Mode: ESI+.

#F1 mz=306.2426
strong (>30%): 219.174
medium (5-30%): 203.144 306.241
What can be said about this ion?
Ion formula C19H32NO2+; adduct and structure open. Class: Benzene and substituted derivatives. Confidence 0.99. RT = 74 s.
Peak formulas, by exact mass: 203.144 = C14H19O+; 219.174 = C15H23O+; 306.241 = C19H32NO2+ precursor

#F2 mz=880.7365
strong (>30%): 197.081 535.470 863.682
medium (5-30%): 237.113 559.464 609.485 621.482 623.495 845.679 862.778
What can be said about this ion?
[M+NH4]+ of TG 53:7, C56H94O6 (rule-based lipid annotation). Sum composition; the individual chains are not resolved. RT = 598 s.
Peak formulas, by exact mass: 197.081 = C10H13O4+; 237.113 = C13H17O4+; 535.470 = C34H63O4+; 609.485 = C40H65O4+

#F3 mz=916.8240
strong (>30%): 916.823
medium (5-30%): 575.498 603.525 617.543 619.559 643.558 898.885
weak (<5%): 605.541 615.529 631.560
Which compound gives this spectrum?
Level 4: C58H110NO6+. RT = 652 s.
Peak formulas, by exact mass: 603.525 = C38H69NO4+•; 605.541 = C38H71NO4+•; 916.823 = C58H110NO6+ precursor

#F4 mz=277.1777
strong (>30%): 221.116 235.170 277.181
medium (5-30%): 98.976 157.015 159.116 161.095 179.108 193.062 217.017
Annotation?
Likely formula C17H24O3 ([M+H]+, ion C17H25O3+). Confidence 0.93. RT = 65 s.
Peak formulas, by exact mass: 159.116 = C12H15+; 179.108 = C11H15O2+; 221.116 = C13H17O3+; 235.170 = C15H23O2+; 277.181 = C17H25O3+ precursor

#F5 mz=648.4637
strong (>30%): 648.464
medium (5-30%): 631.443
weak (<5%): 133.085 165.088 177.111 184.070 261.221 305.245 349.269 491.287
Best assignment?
Likely formula C34H62O10 ([M+NH4]+, ion C34H66NO10+). Confidence 0.92. RT = 100 s.
Candidates for C34H62O10 [M+NH4]+, with the chance of each: 20% CCCCCCCCCCc1ccc(OCCOCCOCCOCCOCCOCCOCCOCCOCCO)cc1 (in silico); 3% CCC(C)(C)c1ccc(OCCOCCOCCOCCOCCOCCOCCOCCOCCO)c(C(C)(C)CC)c1; 77% other
Peak formulas, by exact mass: 261.221 = C18H29O+; 491.287 = C24H43O10+; 631.443 = C34H63O10+; 648.464 = C34H66NO10+ precursor

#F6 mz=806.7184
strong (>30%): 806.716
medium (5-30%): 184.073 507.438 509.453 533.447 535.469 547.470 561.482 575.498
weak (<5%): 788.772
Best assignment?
Precursor ion composition C50H96NO6+; no structure assigned. RT = 597 s.
Peak formulas, by exact mass: 184.073 = C9H12O4+•; 507.438 = C32H59O4+; 509.453 = C32H61O4+; 533.447 = C33H59NO4+•; 535.469 = C34H63O4+; 547.470 = C35H63O4+; 806.716 = C50H96NO6+ precursor

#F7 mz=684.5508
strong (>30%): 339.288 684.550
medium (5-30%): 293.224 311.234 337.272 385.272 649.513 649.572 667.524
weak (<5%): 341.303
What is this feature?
Likely formula C43H70O5 ([M+NH4]+, ion C43H74NO5+). Confidence 0.99. RT = 456 s.
Peak formulas, by exact mass: 293.224 = C22H29+; 337.272 = C21H37O3+; 339.288 = C21H39O3+; 385.272 = C25H37O3+; 684.550 = C43H74NO5+ precursor

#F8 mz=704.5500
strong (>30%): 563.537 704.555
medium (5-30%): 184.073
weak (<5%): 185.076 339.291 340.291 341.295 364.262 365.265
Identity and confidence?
Ion formula C39H79NO7P+; adduct and structure open. Class: Glycerophospholipids. Confidence 0.99. RT = 436 s.
Peak formulas, by exact mass: 184.073 = C5H15NO4P+; 563.537 = C37H71O3+; 704.555 = C39H79NO7P+ precursor

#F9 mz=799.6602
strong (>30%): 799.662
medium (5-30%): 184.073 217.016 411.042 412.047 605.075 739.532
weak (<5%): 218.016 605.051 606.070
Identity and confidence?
sphingomyelin; SM 41:2;O2; C46H91N2O6P; [M+H]+. Sum composition; the individual chains are not resolved. RT = 532 s.
Peak formulas, by exact mass: 184.073 = C5H15NO4P+; 799.662 = C46H92N2O6P+ precursor

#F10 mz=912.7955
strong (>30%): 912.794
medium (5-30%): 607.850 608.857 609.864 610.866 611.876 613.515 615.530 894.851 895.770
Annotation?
Level 3: TG 55:5 | C58H102O6 | [M+NH4]+. RT = 627 s.
Peak formulas, by exact mass: 613.515 = C40H69O4+; 615.530 = C40H71O4+; 895.770 = C58H103O6+; 912.794 = C58H106NO6+ precursor

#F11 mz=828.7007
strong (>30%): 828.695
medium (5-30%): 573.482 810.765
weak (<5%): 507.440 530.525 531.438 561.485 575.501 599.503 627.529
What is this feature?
[M+NH4]+ of TG 49:5, C52H90O6 (rule-based lipid annotation). RT = 587 s.
Peak formulas, by exact mass: 507.440 = C32H59O4+; 531.438 = C34H59O4+; 561.485 = C36H65O4+; 575.501 = C37H67O4+; 599.503 = C39H67O4+

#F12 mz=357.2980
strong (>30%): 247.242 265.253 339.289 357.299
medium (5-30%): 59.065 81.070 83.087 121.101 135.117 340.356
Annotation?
Ion formula C21H41O4+; adduct and structure open. Class: Glycerolipids. Confidence 1.00. RT = 81 s.
Peak formulas, by exact mass: 81.070 = C6H9+; 121.101 = C9H13+; 135.117 = C10H15+; 247.242 = C18H31+; 265.253 = C18H33O+; 339.289 = C21H39O3+; 357.299 = C21H41O4+ precursor

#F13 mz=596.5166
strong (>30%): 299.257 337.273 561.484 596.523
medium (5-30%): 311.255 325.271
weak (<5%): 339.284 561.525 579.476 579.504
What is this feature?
Tentative composition C36H70NO5+. RT = 444 s.
Peak formulas, by exact mass: 299.257 = C18H35O3+; 337.273 = C21H37O3+; 561.484 = C36H65O4+; 596.523 = C36H70NO5+ precursor

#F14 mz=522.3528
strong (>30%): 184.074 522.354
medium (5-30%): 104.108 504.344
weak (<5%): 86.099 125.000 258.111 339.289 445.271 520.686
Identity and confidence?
Ion formula C26H53NO7P+; adduct and structure open. Class: Glycerophospholipids. Confidence 1.00. RT = 114 s.
Peak formulas, by exact mass: 125.000 = C2H6O4P+; 184.074 = C5H15NO4P+; 339.289 = C21H39O3+; 504.344 = C26H51NO6P+; 522.354 = C26H53NO7P+ precursor

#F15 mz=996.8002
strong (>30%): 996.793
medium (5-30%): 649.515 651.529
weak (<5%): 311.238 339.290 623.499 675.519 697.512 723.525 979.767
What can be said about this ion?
Lipid: TG 62:12 (C65H102O6, [M+NH4]+). Only the total of carbons and double bonds is known. RT = 611 s.
Peak formulas, by exact mass: 311.238 = C22H31O+; 339.290 = C21H39O3+; 623.499 = C41H67O4+; 649.515 = C43H69O4+; 979.767 = C65H103O6+; 996.793 = C65H106NO6+ precursor

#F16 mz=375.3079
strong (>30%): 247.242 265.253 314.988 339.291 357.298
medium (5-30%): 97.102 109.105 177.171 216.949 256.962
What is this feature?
Ion formula C21H43O5+; adduct and structure open. Another ion of the same compound would help confirm this. Confidence 0.95. RT = 78 s.
Peak formulas, by exact mass: 97.102 = C7H13+; 247.242 = C18H31+; 265.253 = C18H33O+; 339.291 = C21H39O3+; 357.298 = C21H41O4+

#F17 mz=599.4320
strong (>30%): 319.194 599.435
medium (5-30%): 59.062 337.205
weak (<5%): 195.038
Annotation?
Not annotated. RT = 120 s

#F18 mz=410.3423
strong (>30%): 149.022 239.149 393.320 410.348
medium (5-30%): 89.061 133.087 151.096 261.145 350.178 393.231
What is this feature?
Likely formula C21H44O6 ([M+NH4]+, ion C21H48NO6+). Confidence 0.95. RT = 88 s.
Candidates for C21H44O6 [M+NH4]+, with the chance of each: 38% 2-[2-[2-[2-(2-undecoxyethoxy)ethoxy]ethoxy]ethoxy]ethanol, CCCCCCCCCCCOCCOCCOCCOCCOCCO; 10% CCCCCCC(C)CCCOCCOCCOCCOCCOCCO; 10% CCCCCCCC(C)CCOCCOCCOCCOCCOCCO; 4% CC(C)CCCCCCCCOCCOCCOCCOCCOCCO; 3% CCCCC(CC)CCCCOCCOCCOCCOCCOCCO; 35% other
Peak formulas, by exact mass: 151.096 = C6H15O4+; 239.149 = C10H23O6+; 393.320 = C21H45O6+; 410.348 = C21H48NO6+ precursor

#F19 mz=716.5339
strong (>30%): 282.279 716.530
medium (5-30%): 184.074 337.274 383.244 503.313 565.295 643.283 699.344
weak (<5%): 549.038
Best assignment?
No annotation. RT = 301 s

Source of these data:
Species: Homo sapiens
Material: fasted plasma
Clinical group: healthy control
Method: positive mode QTOF
Data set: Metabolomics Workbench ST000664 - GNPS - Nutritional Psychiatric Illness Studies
